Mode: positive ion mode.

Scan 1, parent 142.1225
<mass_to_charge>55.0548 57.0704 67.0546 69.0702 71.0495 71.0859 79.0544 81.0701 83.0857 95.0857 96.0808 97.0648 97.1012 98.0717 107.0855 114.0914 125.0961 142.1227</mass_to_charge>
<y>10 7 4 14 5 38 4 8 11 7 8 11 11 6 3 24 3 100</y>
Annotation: The ion is C8H16NO+. Estimated probability 0.99. tR 4 s.
Peak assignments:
142.1227: C8H16NO+ (precursor)
114.0914: C6H12NO+
107.0855: C8H11+
97.1012: C7H13+
97.0648: C6H9O+
96.0808: C6H10N+
95.0857: C7H11+
83.0857: C6H11+
81.0701: C6H9+
79.0544: C6H7+
71.0859: C5H11+
71.0495: C4H7O+
69.0702: C5H9+
67.0546: C5H7+
57.0704: C4H9+
55.0548: C4H7+

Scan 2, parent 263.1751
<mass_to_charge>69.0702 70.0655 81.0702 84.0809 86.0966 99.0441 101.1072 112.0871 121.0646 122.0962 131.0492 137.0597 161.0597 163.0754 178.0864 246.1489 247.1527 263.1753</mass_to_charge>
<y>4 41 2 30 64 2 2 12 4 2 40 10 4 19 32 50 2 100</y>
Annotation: The ion is C15H23N2O2+. Estimated probability 0.99. tR 40 s.
Peak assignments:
263.1753: C15H23N2O2+ (precursor)
246.1489: C15H20NO2+
178.0864: C10H12NO2+
163.0754: C10H11O2+
161.0597: C10H9O2+
137.0597: C8H9O2+
131.0492: C9H7O+
121.0646: C8H9O+
86.0966: C5H12N+
84.0809: C5H10N+
70.0655: C4H8N+
69.0702: C5H9+

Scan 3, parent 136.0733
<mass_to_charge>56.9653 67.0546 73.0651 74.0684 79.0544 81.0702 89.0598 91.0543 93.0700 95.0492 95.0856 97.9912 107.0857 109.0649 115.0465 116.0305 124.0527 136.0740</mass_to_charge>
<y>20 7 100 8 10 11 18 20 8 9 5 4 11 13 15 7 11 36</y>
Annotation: The ion is C6H11NNaO+. This ion alone may not settle the call. Estimated probability 0.98. tR 57 s.
Peak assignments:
136.0740: C6H11NNaO+ (precursor)
95.0492: C6H7O+
81.0702: C6H9+
79.0544: C6H7+
73.0651: C4H9O+
67.0546: C5H7+

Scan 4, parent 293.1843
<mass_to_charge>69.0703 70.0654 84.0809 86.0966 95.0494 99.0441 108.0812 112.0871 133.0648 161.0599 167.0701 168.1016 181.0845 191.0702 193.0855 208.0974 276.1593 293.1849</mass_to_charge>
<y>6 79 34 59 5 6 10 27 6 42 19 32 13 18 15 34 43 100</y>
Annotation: The ion is C16H25N2O3+. Estimated probability 0.93. tR 61 s.
Peak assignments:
293.1849: C16H25N2O3+ (precursor)
276.1593: C16H22NO3+
208.0974: C11H14NO3+
193.0855: C11H13O3+
191.0702: C11H11O3+
168.1016: C9H14NO2+
167.0701: C9H11O3+
161.0599: C10H9O2+
133.0648: C9H9O+
108.0812: C7H10N+
99.0441: C5H7O2+
95.0494: C6H7O+
86.0966: C5H12N+
84.0809: C5H10N+
70.0654: C4H8N+
69.0703: C5H9+

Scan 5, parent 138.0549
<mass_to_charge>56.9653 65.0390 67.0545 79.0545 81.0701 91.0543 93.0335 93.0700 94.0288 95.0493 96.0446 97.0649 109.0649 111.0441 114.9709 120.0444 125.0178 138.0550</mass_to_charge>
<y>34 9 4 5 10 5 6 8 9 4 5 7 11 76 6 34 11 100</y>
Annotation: The ion is C7H8NO2+. Estimated probability 0.99. tR 76 s.
Peak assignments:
138.0550: C7H8NO2+ (precursor)
120.0444: C7H6NO+
111.0441: C6H7O2+
96.0446: C5H6NO+
95.0493: C6H7O+
94.0288: C5H4NO+
93.0335: C6H5O+
79.0545: C6H7+
67.0545: C5H7+
65.0390: C5H5+

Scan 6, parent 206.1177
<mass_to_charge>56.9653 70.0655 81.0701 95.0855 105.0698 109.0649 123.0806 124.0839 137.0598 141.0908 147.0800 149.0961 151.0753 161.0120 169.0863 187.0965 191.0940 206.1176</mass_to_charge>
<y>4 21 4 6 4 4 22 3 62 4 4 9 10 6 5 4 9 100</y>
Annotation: Tentative composition C12H16NO2+. Estimated probability 0.81. tR 87 s.
Peak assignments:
206.1176: C12H16NO2+ (precursor)
191.0940: C11H13NO2+•
151.0753: C9H11O2+
149.0961: C10H13O+
147.0800: C10H11O+
141.0908: C8H13O2+
137.0598: C8H9O2+
109.0649: C7H9O+
105.0698: C8H9+
95.0855: C7H11+
81.0701: C6H9+
70.0655: C4H8N+

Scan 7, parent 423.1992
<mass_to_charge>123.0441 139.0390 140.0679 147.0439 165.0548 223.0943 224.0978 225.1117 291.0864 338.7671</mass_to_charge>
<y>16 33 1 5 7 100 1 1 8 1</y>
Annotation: The ion is C20H32NaO8+. Estimated probability 0.95. tR 92 s.
Peak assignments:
223.0943: C10H16NaO4+
165.0548: C9H9O3+
147.0439: C9H7O2+
139.0390: C7H7O3+
123.0441: C7H7O2+

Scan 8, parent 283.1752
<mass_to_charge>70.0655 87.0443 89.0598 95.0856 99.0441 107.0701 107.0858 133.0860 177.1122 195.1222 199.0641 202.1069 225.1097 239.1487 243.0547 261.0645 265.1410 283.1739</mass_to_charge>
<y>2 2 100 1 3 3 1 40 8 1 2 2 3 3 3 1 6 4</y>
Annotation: C12H26O7, seen as [M+H]+. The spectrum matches Hexaethylene glycol, OCCOCCOCCOCCOCCOCCO (MSI level 2). A positional isomer or stereoisomer could give the same spectrum. tR 93 s.
Peak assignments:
283.1739: C12H27O7+ (precursor)
239.1487: C10H23O6+
195.1222: C8H19O5+ (piece *OCCOCCOCCOCCO)
177.1122: C8H17O4+ (piece *CCOCCOCCOCCO)
89.0598: C4H9O2+ (piece *CCOCCO)
87.0443: C4H7O2+

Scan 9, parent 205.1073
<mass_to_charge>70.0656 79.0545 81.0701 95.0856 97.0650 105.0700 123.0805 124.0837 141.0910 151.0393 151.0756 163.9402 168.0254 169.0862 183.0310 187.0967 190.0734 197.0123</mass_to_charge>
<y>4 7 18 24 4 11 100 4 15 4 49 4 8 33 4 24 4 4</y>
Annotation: Likely formula C9H16O5 ([M+H]+, ion C9H17O5+). Estimated probability 0.95. tR 93 s.
Peak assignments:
187.0967: C9H15O4+
169.0862: C9H13O3+
151.0756: C9H11O2+
141.0910: C8H13O2+
105.0700: C8H9+
97.0650: C6H9O+
95.0856: C7H11+
81.0701: C6H9+
79.0545: C6H7+

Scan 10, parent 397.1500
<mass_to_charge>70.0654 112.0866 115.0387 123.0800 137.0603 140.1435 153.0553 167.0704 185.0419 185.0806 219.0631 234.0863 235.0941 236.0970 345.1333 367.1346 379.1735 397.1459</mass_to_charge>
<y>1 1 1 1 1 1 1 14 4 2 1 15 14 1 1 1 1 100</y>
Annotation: Likely formula C17H26O9 ([M+Na]+, ion C17H26NaO9+). Likely class: Organooxygen compounds. Estimated probability 0.96. tR 104 s.
Chance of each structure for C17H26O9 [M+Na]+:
23% Dihydrosyringin, COc1cc(CCCO)cc(OC)c1OC1OC(CO)C(O)C(O)C1O
77% not listed
Peak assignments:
397.1459: C17H26NaO9+ (precursor)
367.1346: C16H24NaO8+
235.0941: C11H16NaO4+
234.0863: C11H15NaO4+•
219.0631: C10H12NaO4+
185.0806: C9H13O4+
185.0419: C6H10NaO5+
167.0704: C9H11O3+
153.0553: C8H9O3+
137.0603: C8H9O2+
115.0387: C5H7O3+

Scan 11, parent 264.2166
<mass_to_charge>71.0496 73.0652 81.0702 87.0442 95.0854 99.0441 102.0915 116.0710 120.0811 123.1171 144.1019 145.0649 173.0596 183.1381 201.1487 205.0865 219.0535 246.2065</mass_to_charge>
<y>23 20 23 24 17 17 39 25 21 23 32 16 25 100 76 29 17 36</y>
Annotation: Tentative composition C13H30NO4+. Estimated probability 0.63. tR 114 s.
Peak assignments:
246.2065: C13H28NO3+
201.1487: C11H21O3+
183.1381: C11H19O2+
123.1171: C9H15+
99.0441: C5H7O2+
95.0854: C7H11+
87.0442: C4H7O2+
81.0702: C6H9+
73.0652: C4H9O+
71.0496: C4H7O+

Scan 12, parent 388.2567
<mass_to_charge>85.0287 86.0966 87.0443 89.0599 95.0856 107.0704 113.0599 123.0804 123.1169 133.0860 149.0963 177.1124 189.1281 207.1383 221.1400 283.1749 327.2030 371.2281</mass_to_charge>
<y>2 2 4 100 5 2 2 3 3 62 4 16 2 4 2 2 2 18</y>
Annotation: [M+NH4]+ of C16H34O9: Octaethylene glycol, OCCOCCOCCOCCOCCOCCOCCOCCO. Likely class: Organooxygen compounds. Estimated probability 0.91. tR 114 s.
Chance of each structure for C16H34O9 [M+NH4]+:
91% Octaethylene glycol, OCCOCCOCCOCCOCCOCCOCCOCCO
9% not listed
Peak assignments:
371.2281: C16H35O9+
207.1383: C13H19O2+
177.1124: C8H17O4+ (piece *CCOCCOCCOCCO)
95.0856: C7H11+
89.0599: C4H9O2+ (piece *CCOCCO)
87.0443: C4H7O2+

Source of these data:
Organism: Homo sapiens
MS platform: Q Exactive
Preparation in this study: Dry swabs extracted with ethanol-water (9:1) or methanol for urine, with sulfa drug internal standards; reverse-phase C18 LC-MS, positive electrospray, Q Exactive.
Sample metadata: material: anal region; clinical group: healthy; method: C18 positive ESI, Q Exactive; extract: ethanol-water (9:1)
Dataset: Amerindians UrbanizationGradient
